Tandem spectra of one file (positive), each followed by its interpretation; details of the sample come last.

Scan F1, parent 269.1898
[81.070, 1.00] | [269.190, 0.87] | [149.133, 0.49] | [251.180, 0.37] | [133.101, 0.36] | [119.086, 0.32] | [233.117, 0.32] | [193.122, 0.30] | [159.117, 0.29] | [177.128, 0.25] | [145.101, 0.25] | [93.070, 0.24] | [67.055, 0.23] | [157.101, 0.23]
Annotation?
The ion is C19H25O+. Possibly formed in the source. Retention time: 3.1 min.
Peak assignments: m/z 269.190 precursor; m/z 251.180 C19H23+ (loss of H2O); m/z 177.128 C12H17O+ (loss of C7H8); m/z 159.117 C12H15+ (loss of C7H10O); m/z 157.101 C12H13+ (loss of C7H12O); m/z 149.133 C11H17+ (loss of C8H8O); m/z 145.101 C11H13+ (loss of C8H12O); m/z 133.101 C10H13+ (loss of C9H12O); m/z 119.086 C9H11+ (loss of C10H14O); m/z 93.070 C7H9+ (loss of C12H16O); m/z 81.070 C6H9+ (loss of C13H16O); m/z 67.055 C5H7+

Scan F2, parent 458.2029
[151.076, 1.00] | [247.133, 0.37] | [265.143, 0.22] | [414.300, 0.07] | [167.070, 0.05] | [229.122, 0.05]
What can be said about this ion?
Likely formula C21H28O10 ([M+NH4]+, ion C21H32NO10+). Class: Organooxygen compounds. Retention time: 3.1 min.
Possible structures for C21H28O10 [M+NH4]+ (probability): 0.45 gamma-CEHC glucuronide, Cc1c(OC2OC(C(=O)O)C(O)C(O)C2O)cc2c(c1C)OC(C)(CCC(=O)O)CC2; 0.55 none of these
Peak assignments: m/z 265.143 C15H21O4+ (loss of C6H11NO6); m/z 247.133 C15H19O3+; m/z 229.122 C15H17O2+; m/z 167.070 C9H11O3+; m/z 151.076 C9H11O2+

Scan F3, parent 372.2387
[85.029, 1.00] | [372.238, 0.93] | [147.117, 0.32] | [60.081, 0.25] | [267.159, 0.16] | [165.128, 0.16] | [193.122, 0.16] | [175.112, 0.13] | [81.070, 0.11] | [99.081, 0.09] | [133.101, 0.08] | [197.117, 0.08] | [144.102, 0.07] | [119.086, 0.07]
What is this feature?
[M+H]+ of CAR 12:2;O2, C19H33NO6 (rule-based lipid annotation). The places of the oxygens and of any double bond are not determined. Retention time: 3.1 min.
Peak assignments: m/z 372.238 precursor; m/z 267.159 C15H23O4+ (loss of C4H11NO2); m/z 197.117 C11H17O3+ (loss of C8H17NO3); m/z 193.122 C12H17O2+ (loss of C7H17NO4); m/z 175.112 C12H15O+ (loss of C7H19NO5); m/z 165.128 C11H17O+; m/z 147.117 C11H15+; m/z 144.102 C7H14NO2+; m/z 133.101 C10H13+; m/z 119.086 C9H11+; m/z 99.081 C6H11O+; m/z 85.029 C4H5O2+; m/z 81.070 C6H9+; m/z 60.081 C3H10N+

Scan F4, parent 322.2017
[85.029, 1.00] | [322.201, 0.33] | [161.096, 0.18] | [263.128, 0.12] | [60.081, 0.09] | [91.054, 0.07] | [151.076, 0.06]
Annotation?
The ion is C18H28NO4+. Retention time: 3.1 min.
Peak assignments: m/z 322.201 precursor; m/z 263.128 C15H19O4+ (loss of C3H9N); m/z 161.096 C11H13O+ (loss of C7H15NO3); m/z 151.076 C9H11O2+ (loss of C9H17NO2); m/z 91.054 C7H7+; m/z 85.029 C4H5O2+; m/z 60.081 C3H10N+

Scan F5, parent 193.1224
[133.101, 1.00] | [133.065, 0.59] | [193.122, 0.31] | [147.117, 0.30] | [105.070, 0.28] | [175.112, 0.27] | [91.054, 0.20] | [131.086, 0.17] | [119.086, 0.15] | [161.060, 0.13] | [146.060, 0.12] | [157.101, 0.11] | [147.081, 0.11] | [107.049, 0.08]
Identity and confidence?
The ion is C12H17O2+. Possibly formed in the source. Retention time: 3.1 min.
Peak assignments: m/z 193.122 precursor; m/z 175.112 C12H15O+ (loss of H2O); m/z 157.101 C12H13+ (loss of 2 H2O); m/z 147.117 C11H15+ (loss of CH2O2); m/z 147.081 C10H11O+ (loss of C2H6O); m/z 133.101 C10H13+ (loss of C2H4O2); m/z 133.065 C9H9O+ (loss of C3H8O); m/z 131.086 C10H11+ (loss of C2H6O2); m/z 119.086 C9H11+ (loss of C3H6O2); m/z 107.049 C7H7O+ (loss of C5H10O); m/z 105.070 C8H9+ (loss of C4H8O2); m/z 91.054 C7H7+ (loss of C5H10O2)

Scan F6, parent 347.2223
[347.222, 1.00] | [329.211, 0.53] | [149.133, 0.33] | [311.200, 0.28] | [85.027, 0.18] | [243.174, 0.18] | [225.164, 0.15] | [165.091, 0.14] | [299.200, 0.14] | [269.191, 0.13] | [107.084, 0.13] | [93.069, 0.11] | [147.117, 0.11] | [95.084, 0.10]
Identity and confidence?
The ion is C21H31O4+. Class: Steroids and steroid derivatives. Retention time: 3.1 min.
Peak assignments: m/z 347.222 precursor; m/z 329.211 C21H29O3+ (loss of H2O); m/z 311.200 C21H27O2+ (loss of 2 H2O); m/z 299.200 C20H27O2+ (loss of CH4O2); m/z 269.191 C19H25O+ (loss of C2H6O3); m/z 243.174 C17H23O+ (loss of C4H8O3); m/z 225.164 C17H21+ (loss of C4H10O4); m/z 165.091 C10H13O2+ (loss of C11H18O2); m/z 149.133 C11H17+ (loss of C10H14O4); m/z 147.117 C11H15+

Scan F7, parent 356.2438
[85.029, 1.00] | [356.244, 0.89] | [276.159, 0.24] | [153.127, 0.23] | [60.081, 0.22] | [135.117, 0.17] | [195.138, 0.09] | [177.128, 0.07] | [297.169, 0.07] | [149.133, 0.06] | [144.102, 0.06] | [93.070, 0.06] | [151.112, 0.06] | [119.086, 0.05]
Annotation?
Lipid: CAR 12:2;O (C19H33NO5, [M+H]+). Retention time: 3.1 min.
Peak assignments: m/z 356.244 precursor; m/z 297.169 C16H25O5+ (loss of C3H9N); m/z 276.159 C16H22NO3+ (loss of C3H12O2); m/z 195.138 C12H19O2+ (loss of C7H15NO3); m/z 177.128 C12H17O+ (loss of C7H17NO4); m/z 153.127 C10H17O+; m/z 151.112 C10H15O+; m/z 149.133 C11H17+; m/z 144.102 C7H14NO2+; m/z 135.117 C10H15+; m/z 119.086 C9H11+; m/z 93.070 C7H9+; m/z 85.029 C4H5O2+; m/z 60.081 C3H10N+

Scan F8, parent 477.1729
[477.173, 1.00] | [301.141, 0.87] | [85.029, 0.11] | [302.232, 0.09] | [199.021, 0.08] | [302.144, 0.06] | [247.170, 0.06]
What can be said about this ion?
Likely formula C22H30O10 ([M+Na]+, ion C22H30NaO10+). Retention time: 3.1 min.
Peak assignments: m/z 477.173 precursor; m/z 301.141 C16H22NaO4+ (loss of C6H8O6); m/z 247.170 C16H23O2+; m/z 199.021 C6H8NaO6+; m/z 85.029 C4H5O2+

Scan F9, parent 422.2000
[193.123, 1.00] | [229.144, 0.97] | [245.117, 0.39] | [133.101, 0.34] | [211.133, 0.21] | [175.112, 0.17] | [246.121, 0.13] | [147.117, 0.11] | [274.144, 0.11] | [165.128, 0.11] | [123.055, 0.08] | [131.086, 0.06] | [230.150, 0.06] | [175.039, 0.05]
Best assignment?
Likely formula C18H28O10 ([M+NH4]+, ion C18H32NO10+). Retention time: 3.1 min.
Peak assignments: m/z 274.144 C16H20NO3+ (loss of C2H12O7); m/z 245.117 C15H17O3+ (loss of C3H15NO7); m/z 229.144 C12H21O4+ (loss of C6H11NO6); m/z 211.133 C12H19O3+; m/z 193.123 C12H17O2+; m/z 175.112 C12H15O+; m/z 175.039 C10H7O3+; m/z 165.128 C11H17O+; m/z 147.117 C11H15+; m/z 133.101 C10H13+; m/z 131.086 C10H11+

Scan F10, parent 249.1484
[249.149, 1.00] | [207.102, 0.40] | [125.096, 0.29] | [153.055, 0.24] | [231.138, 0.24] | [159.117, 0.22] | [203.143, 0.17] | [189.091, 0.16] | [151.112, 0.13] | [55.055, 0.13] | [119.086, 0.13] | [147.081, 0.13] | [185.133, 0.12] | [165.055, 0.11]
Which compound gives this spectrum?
Likely formula C15H20O3 ([M+H]+, ion C15H21O3+). Retention time: 3.1 min.
Peak assignments: m/z 249.149 precursor; m/z 231.138 C15H19O2+ (loss of H2O); m/z 207.102 C12H15O3+ (loss of C3H6); m/z 203.143 C14H19O+ (loss of CH2O2); m/z 189.091 C12H13O2+ (loss of C3H8O); m/z 185.133 C14H17+ (loss of CH2O2 + H2O); m/z 165.055 C9H9O3+ (loss of C6H12); m/z 159.117 C12H15+ (loss of C3H6O3); m/z 153.055 C8H9O3+ (loss of C7H12); m/z 151.112 C10H15O+ (loss of C5H6O2); m/z 147.081 C10H11O+ (loss of C5H10O2); m/z 125.096 C8H13O+ (loss of C7H8O2); m/z 119.086 C9H11+ (loss of C6H10O3); m/z 55.055 C4H7+ (loss of C11H14O3)

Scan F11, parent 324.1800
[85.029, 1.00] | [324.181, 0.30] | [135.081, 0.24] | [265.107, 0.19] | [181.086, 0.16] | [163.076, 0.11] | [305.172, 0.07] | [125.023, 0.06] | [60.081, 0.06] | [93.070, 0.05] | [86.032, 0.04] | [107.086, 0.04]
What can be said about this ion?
The ion is C17H26NO5+. Class: Fatty Acyls. Retention time: 3.1 min.
Peak assignments: m/z 324.181 precursor; m/z 265.107 C14H17O5+ (loss of C3H9N); m/z 181.086 C10H13O3+ (loss of C7H13NO2); m/z 163.076 C10H11O2+ (loss of C7H15NO3); m/z 135.081 C9H11O+ (loss of C8H15NO4); m/z 125.023 C6H5O3+ (loss of C11H21NO2); m/z 107.086 C8H11+; m/z 93.070 C7H9+; m/z 85.029 C4H5O2+; m/z 60.081 C3H10N+

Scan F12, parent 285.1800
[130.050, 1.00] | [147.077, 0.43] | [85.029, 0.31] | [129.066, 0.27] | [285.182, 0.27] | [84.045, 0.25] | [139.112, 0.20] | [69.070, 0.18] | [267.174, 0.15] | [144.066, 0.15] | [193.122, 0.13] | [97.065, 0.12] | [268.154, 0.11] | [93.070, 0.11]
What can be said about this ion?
The ion is C14H25N2O4+. Retention time: 3.2 min.
Peak assignments: m/z 285.182 precursor; m/z 268.154 C14H22NO4+ (loss of NH3); m/z 193.122 C12H17O2+ (loss of C2H8N2O2); m/z 147.077 C5H11N2O3+ (loss of C9H14O); m/z 144.066 C6H10NO3+ (loss of C8H15NO); m/z 139.112 C9H15O+ (loss of C5H10N2O3); m/z 130.050 C5H8NO3+ (loss of C9H17NO); m/z 129.066 C5H9N2O2+ (loss of C9H16O2); m/z 97.065 C6H9O+ (loss of C8H16N2O3); m/z 93.070 C7H9+ (loss of C7H16N2O4); m/z 85.029 C4H5O2+; m/z 84.045 C4H6NO+; m/z 69.070 C5H9+

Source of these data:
Sample origin: Homo sapiens
Acquired on: Q Exactive
Study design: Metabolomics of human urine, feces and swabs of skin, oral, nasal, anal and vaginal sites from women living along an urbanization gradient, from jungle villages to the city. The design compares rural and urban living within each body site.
Clinical group: healthy
Method: C18 positive ESI, Q Exactive
Material: urine
Extract: methanol
Data set: Amerindians UrbanizationGradient
Repository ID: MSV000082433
